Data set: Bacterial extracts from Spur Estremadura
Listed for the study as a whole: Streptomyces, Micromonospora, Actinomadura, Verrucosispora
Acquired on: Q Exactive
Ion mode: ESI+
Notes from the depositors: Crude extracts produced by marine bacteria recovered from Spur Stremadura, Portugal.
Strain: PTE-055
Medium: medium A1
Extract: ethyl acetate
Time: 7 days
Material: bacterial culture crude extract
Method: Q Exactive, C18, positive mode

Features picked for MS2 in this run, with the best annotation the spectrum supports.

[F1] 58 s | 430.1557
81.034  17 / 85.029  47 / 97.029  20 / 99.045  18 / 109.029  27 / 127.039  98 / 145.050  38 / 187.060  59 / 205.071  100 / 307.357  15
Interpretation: Ion C15H28NO13+, likely [M+NH4]+ of C15H24O13; structure open.
Peak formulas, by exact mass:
205.071 C8H13O6+
187.060 C8H11O5+
145.050 C6H9O4+
127.039 C6H7O3+
109.029 C6H5O2+
99.045 C5H7O2+
97.029 C5H5O2+
85.029 C4H5O2+
81.034 C5H5O+

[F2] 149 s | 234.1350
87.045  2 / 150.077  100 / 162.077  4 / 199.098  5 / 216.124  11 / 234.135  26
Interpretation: Ion C11H16N5O+, likely [M+H]+ of C11H15N5O; structure open.
Possible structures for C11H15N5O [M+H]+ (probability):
2-methyl-4-[(9-methylpurin-6-yl)amino]but-2-en-1-ol, CC(=CCNc1ncnc2c1ncn2C)CO (0.30)
2-methyl-4-[(7-methylpurin-6-yl)amino]but-2-en-1-ol, CC(=CCNc1ncnc2ncn(C)c12)CO (0.04)
CC(=CCNc1ncn(C)c2ncnc1-2)CO (in silico) (0.04)
CC(=CCN(C)c1ncnc2nc[nH]c12)CO (in silico) (0.03)
not listed (0.59)
Peak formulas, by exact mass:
234.135 precursor
216.124 C11H14N5+ (H2O lost)
199.098 C11H11N4+ (H2O + NH3 lost)
150.077 C6H8N5+ (C5H8O lost)

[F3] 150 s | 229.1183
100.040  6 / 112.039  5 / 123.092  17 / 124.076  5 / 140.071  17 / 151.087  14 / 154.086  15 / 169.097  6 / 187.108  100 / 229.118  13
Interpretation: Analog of UNII-73HDP58ZFK (CC(=O)N(O)CCCCCN1C(=O)CCC1=O); mass difference -14.0157, -CH2. 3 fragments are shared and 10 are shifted. Ion C10H17N2O4+, neutral C10H16N2O4. The link is tentative.
Peak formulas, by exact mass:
229.118 precursor
187.108 C8H15N2O3+ (C2H2O lost)
169.097 C8H13N2O2+ (C2H4O2 lost)
154.086 C8H12NO2+ (C2H5NO2 lost)
151.087 C8H11N2O+ (C2H6O3 lost)
140.071 C7H10NO2+ (C3H7NO2 lost)
124.076 C7H10NO+
123.092 C7H11N2+
112.039 C5H6NO2+
100.040 C4H6NO2+

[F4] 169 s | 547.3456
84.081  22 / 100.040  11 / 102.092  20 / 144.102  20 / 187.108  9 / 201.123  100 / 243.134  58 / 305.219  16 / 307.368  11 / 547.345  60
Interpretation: Ion C24H47N6O8+, likely [M+H]+ of C24H46N6O8; structure open.
Possible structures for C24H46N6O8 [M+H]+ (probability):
CC(=O)N(O)CCCCCNC(=O)CCC(=O)N(O)CCCCCNC(=O)CCC(=O)N(O)CCCCN (0.52)
not listed (0.48)
Peak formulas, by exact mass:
547.345 precursor
305.219 C13H29N4O4+
243.134 C11H19N2O4+
201.123 C9H17N2O3+
187.108 C8H15N2O3+
144.102 C7H14NO2+
102.092 C5H12NO+
100.040 C4H6NO2+
84.081 C5H10N+

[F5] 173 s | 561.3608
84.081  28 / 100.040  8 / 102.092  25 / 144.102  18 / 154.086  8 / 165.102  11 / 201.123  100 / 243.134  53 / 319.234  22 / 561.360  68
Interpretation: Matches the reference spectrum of deferoxamine. Formula C25H48N6O8, ion [M+H]+, structure CC(=O)N(O)CCCCCNC(=O)CCC(=O)N(O)CCCCCNC(=O)CCC(=O)N(O)CCCCCN. Regioisomers cannot be ruled out by MS2.
Peak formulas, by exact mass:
561.360 precursor
319.234 C14H31N4O4+ from *N(O)CCCCCNC(=O)CCC(=O)N(O)CCCCCN
243.134 C11H19N2O4+ from *C(=O)CCC(=O)NCCCCCN(O)C(C)=O
201.123 C9H17N2O3+
165.102 C9H13N2O+
154.086 C8H12NO2+
144.102 C7H14NO2+ from *CCCCCN(O)C(C)=O
102.092 C5H12NO+
100.040 C4H6NO2+
84.081 C5H10N+

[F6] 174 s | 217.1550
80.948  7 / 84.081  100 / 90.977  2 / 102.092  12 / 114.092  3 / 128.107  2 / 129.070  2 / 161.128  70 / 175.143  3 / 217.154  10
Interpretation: Ion C10H21N2O3+, likely [M+H]+ of C10H20N2O3; structure open. Likely class: Carboxylic acids and derivatives.
Possible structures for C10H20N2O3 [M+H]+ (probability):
CCC(=O)N(O)CCCCCNC(C)=O (in silico) (0.15)
not listed (0.85)
Peak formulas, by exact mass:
217.154 precursor
161.128 C7H17N2O2+ (C3H4O lost)
102.092 C5H12NO+
84.081 C5H10N+

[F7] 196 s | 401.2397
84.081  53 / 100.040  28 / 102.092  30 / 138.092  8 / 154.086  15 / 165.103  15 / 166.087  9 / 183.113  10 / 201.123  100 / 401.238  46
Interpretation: Formula C18H32N4O6, ion [M+H]+. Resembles Bisucaberin (O=C1CCC(=O)N(O)CCCCCNC(=O)CCC(=O)N(O)CCCCCN1) but not peak for peak; possibly an isomer.
Peak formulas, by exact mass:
401.238 precursor
201.123 C9H17N2O3+
183.113 C9H15N2O2+
166.087 C9H12NO2+
165.103 C9H13N2O+
154.086 C8H12NO2+
138.092 C8H12NO+
102.092 C5H12NO+
100.040 C4H6NO2+
84.081 C5H10N+

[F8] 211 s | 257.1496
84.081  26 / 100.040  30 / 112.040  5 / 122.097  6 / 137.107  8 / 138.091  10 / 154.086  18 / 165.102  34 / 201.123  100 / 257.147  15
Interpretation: Ion C12H21N2O4+, likely [M+H]+ of C12H20N2O4; structure open.
Possible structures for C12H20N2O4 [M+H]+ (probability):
CCC(=O)N(O)CCCCCN1C(=O)CCC1=O (in silico) (0.14)
not listed (0.86)
Peak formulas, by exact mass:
257.147 precursor
201.123 C9H17N2O3+ (C3H4O lost)
165.102 C9H13N2O+ (C3H8O3 lost)
154.086 C8H12NO2+
138.091 C8H12NO+
137.107 C8H13N2+
122.097 C8H12N+
112.040 C5H6NO2+
100.040 C4H6NO2+
84.081 C5H10N+

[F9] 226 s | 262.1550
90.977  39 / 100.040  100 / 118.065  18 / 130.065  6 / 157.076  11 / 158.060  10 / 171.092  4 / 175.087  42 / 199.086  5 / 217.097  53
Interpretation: Tentative composition C14H20N3O2+. Another ion of the same compound would help confirm this.
Peak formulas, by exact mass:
217.097 C12H13N2O2+ (C2H7N lost)
199.086 C12H11N2O+ (C2H9NO lost)
175.087 C10H11N2O+ (C4H9NO lost)
171.092 C11H11N2+ (C3H9NO2 lost)
158.060 C10H8NO+
157.076 C10H9N2+
130.065 C9H8N+
118.065 C8H8N+
100.040 C4H6NO2+

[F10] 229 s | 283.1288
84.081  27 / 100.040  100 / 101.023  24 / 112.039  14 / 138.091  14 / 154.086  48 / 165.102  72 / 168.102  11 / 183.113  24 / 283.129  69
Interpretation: Composition C13H19N2O5+; not identified further.
Peak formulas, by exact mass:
283.129 precursor
183.113 C9H15N2O2+
168.102 C9H14NO2+
165.102 C9H13N2O+
154.086 C8H12NO2+
138.091 C8H12NO+
112.039 C5H6NO2+
101.023 C4H5O3+
100.040 C4H6NO2+
84.081 C5H10N+

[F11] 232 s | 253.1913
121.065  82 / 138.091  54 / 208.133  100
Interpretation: Composition C14H25N2O2+; not identified further. Likely class: Phenols.
Peak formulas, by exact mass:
208.133 C12H18NO2+ (C2H7N lost)
138.091 C8H12NO+
121.065 C8H9O+

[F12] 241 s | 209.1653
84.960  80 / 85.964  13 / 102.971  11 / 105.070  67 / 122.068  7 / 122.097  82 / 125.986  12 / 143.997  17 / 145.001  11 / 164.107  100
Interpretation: Composition C12H21N2O+; not identified further.
Possible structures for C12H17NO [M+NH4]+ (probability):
C4 0 N-Acyl 2-phenylethylamine, CCCC(=O)NCCc1ccccc1 (0.17)
N-Phenethylisobutyramide, CC(C)C(=O)NCCc1ccccc1 (0.03)
not listed (0.80)
Peak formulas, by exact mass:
164.107 C10H14NO+ (C2H7N lost)
122.097 C8H12N+ (C4H9NO lost)
105.070 C8H9+

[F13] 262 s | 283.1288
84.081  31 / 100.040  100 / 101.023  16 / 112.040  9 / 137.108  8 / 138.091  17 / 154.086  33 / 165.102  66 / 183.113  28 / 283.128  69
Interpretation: Composition C13H19N2O5+; not identified further.
Peak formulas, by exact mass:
283.128 precursor
183.113 C9H15N2O2+
165.102 C9H13N2O+
154.086 C8H12NO2+
138.091 C8H12NO+
137.108 C8H13N2+
112.040 C5H6NO2+
101.023 C4H5O3+
100.040 C4H6NO2+
84.081 C5H10N+

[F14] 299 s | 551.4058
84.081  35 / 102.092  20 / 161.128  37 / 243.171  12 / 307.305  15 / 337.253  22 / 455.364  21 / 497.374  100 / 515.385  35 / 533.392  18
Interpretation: Ion C31H55N2O6+, likely [M+H]+ of C31H54N2O6; structure open.
Possible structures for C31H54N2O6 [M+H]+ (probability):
Murecholamide, CC(=O)N(O)CCCCCNC(=O)CCC(C)C1CCC2C3C(O)CC4CC(O)CCC4(C)C3CC(O)C12C (0.44)
not listed (0.56)
Peak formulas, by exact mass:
515.385 C31H51N2O4+ (2 H2O lost)
497.374 C31H49N2O3+ (3 H2O lost)
455.364 C29H47N2O2+ (C2H8O4 lost)
243.171 C12H23N2O3+
161.128 C7H17N2O2+
102.092 C5H12NO+
84.081 C5H10N+

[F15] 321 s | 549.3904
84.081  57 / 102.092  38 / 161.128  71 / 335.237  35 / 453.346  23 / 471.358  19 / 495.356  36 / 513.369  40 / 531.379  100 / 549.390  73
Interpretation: Ion C31H53N2O6+, likely [M+H]+ of C31H52N2O6; structure open.
Possible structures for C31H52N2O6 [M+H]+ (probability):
CC(=O)N(O)CCCCCNC(=O)CCC(C)C1CCC2C3C(=O)CC4CC(O)CCC4(C)C3CC(O)C12C (in silico) (0.21)
not listed (0.79)
Peak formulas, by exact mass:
549.390 precursor
531.379 C31H51N2O5+ (H2O lost)
513.369 C31H49N2O4+ (2 H2O lost)
495.356 C28H49NO6+•
471.358 C29H47N2O3+ (C2H6O3 lost)
161.128 C7H17N2O2+
102.092 C5H12NO+
84.081 C5H10N+

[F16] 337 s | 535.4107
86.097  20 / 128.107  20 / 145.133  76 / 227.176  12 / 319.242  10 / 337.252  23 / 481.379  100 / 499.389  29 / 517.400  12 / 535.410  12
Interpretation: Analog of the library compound (CC(C)CCNC(=O)CCC(C)C1CCC2C3C(O)CC4CC(O)CCC4(C)C3CC(O)C12C); mass difference +57.0215, +C2H3NO. (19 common, 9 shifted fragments) That gives C31H54N2O5 ([M+H]+). The scaffold is a hypothesis.
Peak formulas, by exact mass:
535.410 precursor
517.400 C31H53N2O4+ (H2O lost)
499.389 C31H51N2O3+ (2 H2O lost)
481.379 C31H49N2O2+ (3 H2O lost)
227.176 C12H23N2O2+
145.133 C7H17N2O+
128.107 C7H14NO+

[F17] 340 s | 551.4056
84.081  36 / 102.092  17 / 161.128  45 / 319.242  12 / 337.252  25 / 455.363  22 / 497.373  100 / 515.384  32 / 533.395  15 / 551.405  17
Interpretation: Level 3: related to the [M+H]+ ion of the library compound, CC(CCC(=O)OCC(C)(C)N)C1CCC2C3C(O)CC4CC(O)CCC4(C)C3CC(O)C12C, with +C3H5NO (+71.0371 Da). (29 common, 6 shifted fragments) That gives C31H54N2O6 ([M+H]+). Treat the relationship as a lead only.
Peak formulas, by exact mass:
551.405 precursor
533.395 C31H53N2O5+ (H2O lost)
515.384 C31H51N2O4+ (2 H2O lost)
497.373 C31H49N2O3+ (3 H2O lost)
161.128 C7H17N2O2+

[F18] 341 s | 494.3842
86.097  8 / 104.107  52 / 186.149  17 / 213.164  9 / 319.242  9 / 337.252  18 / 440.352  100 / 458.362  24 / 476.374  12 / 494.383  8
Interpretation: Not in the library, but it fragments like a known compound (CC(CCC(=O)OCC(C)(C)N)C1CCC2C3C(O)CC4CC(O)CCC4(C)C3CC(O)C12C) offset by +14.0157 = +CH2. (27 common, 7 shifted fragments) Formula C29H51NO5, [M+H]+. Reads as one more CH2 (methylated form or homolog). The scaffold is a hypothesis.
Peak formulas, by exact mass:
494.383 precursor
476.374 C29H50NO4+ (H2O lost)
458.362 C29H48NO3+ (2 H2O lost)
440.352 C29H46NO2+ (3 H2O lost)
213.164 C16H21+
186.149 C10H20NO2+
104.107 C5H14NO+
86.097 C5H12N+

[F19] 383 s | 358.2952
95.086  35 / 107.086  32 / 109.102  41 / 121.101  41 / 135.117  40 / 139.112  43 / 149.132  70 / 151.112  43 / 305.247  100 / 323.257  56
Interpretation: Ion C20H40NO4+, likely [M+NH4]+ of C20H36O4; structure open.
Peak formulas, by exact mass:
323.257 C20H35O3+ (H2O + NH3 lost)
305.247 C20H33O2+ (2 H2O + NH3 lost)
151.112 C10H15O+
149.132 C11H17+
139.112 C9H15O+
135.117 C10H15+
121.101 C9H13+
109.102 C8H13+
107.086 C8H11+
95.086 C7H11+

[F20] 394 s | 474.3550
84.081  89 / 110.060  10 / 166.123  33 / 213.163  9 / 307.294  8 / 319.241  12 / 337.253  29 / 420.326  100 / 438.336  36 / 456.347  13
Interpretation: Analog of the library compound (CC(CCC(=O)OC1CCNCC1)C1CCC2C3C(O)CC4CC(O)CCC4(C)C3CC(O)C12C); mass difference -18.0106, -H2O. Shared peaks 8, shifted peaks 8. Ion formula C29H48NO4+. Probably water lost: an anhydro form, or an in-source dehydration ion of the same compound; the site is not known. The link is tentative.
Peak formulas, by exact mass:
456.347 C29H46NO3+ (H2O lost)
438.336 C29H44NO2+ (2 H2O lost)
420.326 C29H42NO+ (3 H2O lost)
213.163 C16H21+
166.123 C10H16NO+
110.060 C6H8NO+
84.081 C5H10N+

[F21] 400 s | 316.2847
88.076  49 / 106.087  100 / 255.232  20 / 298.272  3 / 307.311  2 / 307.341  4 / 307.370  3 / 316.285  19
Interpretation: Ion C18H38NO3+, likely [M+H]+ of C18H37NO3; structure open.
Possible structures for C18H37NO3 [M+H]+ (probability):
N,N-bis(2-hydroxyethyl)tetradecanamide, CCCCCCCCCCCCCC(=O)N(CCO)CCO (0.57)
not listed (0.43)
Peak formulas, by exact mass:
316.285 precursor
255.232 C16H31O2+ (C2H7NO lost)
106.087 C4H12NO2+
88.076 C4H10NO+

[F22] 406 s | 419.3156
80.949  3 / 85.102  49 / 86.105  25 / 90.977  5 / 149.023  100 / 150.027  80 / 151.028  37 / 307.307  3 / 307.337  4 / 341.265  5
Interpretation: Ion C26H43O4+, likely [M+H]+ of C26H42O4; structure open. Likely class: Benzene and substituted derivatives.
Possible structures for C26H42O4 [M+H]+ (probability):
Diisononyl phthalate, CC(C)CCCCCCOC(=O)c1ccccc1C(=O)OCCCCCCC(C)C (0.30)
Bis(3,5,5-trimethylhexyl) phthalate, CC(CCOC(=O)c1ccccc1C(=O)OCCC(C)CC(C)(C)C)CC(C)(C)C (0.08)
Dinonyl phthalate, CCCCCCCCCOC(=O)c1ccccc1C(=O)OCCCCCCCCC (0.05)
not listed (0.57)
Peak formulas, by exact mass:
149.023 C8H5O3+
85.102 C6H13+

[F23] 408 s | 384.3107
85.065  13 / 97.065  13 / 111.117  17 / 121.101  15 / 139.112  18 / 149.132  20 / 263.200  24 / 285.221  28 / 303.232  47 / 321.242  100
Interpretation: Composition C22H42NO4+; not identified further.
Peak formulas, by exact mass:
321.242 C20H33O3+ (C2H9NO lost)
303.232 C20H31O2+ (C2H11NO2 lost)
285.221 C20H29O+ (C2H13NO3 lost)
149.132 C11H17+
139.112 C9H15O+
121.101 C9H13+
111.117 C8H15+
97.065 C6H9O+
85.065 C5H9O+

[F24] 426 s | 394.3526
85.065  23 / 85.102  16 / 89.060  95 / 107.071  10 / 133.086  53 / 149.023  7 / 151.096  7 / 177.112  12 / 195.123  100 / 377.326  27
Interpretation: Ion C21H48NO5+, likely [M+NH4]+ of C21H44O5; structure open. Likely class: Organooxygen compounds.
Possible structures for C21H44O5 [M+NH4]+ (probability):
2-[2-[2-(2-tridecoxyethoxy)ethoxy]ethoxy]ethanol, CCCCCCCCCCCCCOCCOCCOCCOCCO (0.13)
2-[2-[2-(2-tridecan-7-yloxyethoxy)ethoxy]ethoxy]ethanol, CCCCCCC(CCCCCC)OCCOCCOCCOCCO (0.06)
CCCCCCCCCCCC(C)OCCOCCOCCOCCO (in silico) (0.04)
not listed (0.77)
Peak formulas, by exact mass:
377.326 C21H45O5+ (NH3 lost)
195.123 C8H19O5+
151.096 C6H15O4+
107.071 C4H11O3+
85.102 C6H13+
85.065 C5H9O+

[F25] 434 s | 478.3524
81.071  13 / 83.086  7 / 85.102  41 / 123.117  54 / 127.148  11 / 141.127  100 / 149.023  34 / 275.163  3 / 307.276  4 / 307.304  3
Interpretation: Tentative composition C28H48NO5+.
Peak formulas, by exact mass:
149.023 C8H5O3+
141.127 C9H17O+
127.148 C9H19+
123.117 C9H15+
85.102 C6H13+
83.086 C6H11+
81.071 C6H9+

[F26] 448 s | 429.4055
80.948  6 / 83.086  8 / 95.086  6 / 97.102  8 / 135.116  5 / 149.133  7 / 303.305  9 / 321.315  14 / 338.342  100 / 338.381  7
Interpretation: Composition C25H53N2O3+; not identified further.
Peak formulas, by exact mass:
338.342 C22H44NO+ (C3H9NO2 lost)
321.315 C22H41O+
303.305 C22H39+
149.133 C11H17+
135.116 C10H15+
97.102 C7H13+
95.086 C7H11+
83.086 C6H11+

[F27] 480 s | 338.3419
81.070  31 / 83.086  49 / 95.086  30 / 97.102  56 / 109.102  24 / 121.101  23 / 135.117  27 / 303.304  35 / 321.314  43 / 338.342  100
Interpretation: Ion C22H44NO+, likely [M+H]+ of C22H43NO; structure open.
Peak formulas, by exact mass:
338.342 precursor
321.314 C22H41O+ (NH3 lost)
303.304 C22H39+ (H2O + NH3 lost)
135.117 C10H15+
121.101 C9H13+
109.102 C8H13+
97.102 C7H13+
95.086 C7H11+
83.086 C6H11+
81.070 C6H9+

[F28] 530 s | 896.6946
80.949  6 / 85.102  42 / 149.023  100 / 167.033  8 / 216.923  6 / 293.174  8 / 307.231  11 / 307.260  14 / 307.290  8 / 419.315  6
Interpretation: Not annotated.

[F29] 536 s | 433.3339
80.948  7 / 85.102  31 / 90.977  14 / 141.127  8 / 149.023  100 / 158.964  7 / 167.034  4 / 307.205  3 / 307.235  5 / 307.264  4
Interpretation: Ion C27H45O4+, likely [M+H]+ of C27H44O4; structure open.
Peak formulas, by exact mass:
307.264 C20H35O2+
149.023 C8H5O3+
141.127 C9H17O+
85.102 C6H13+
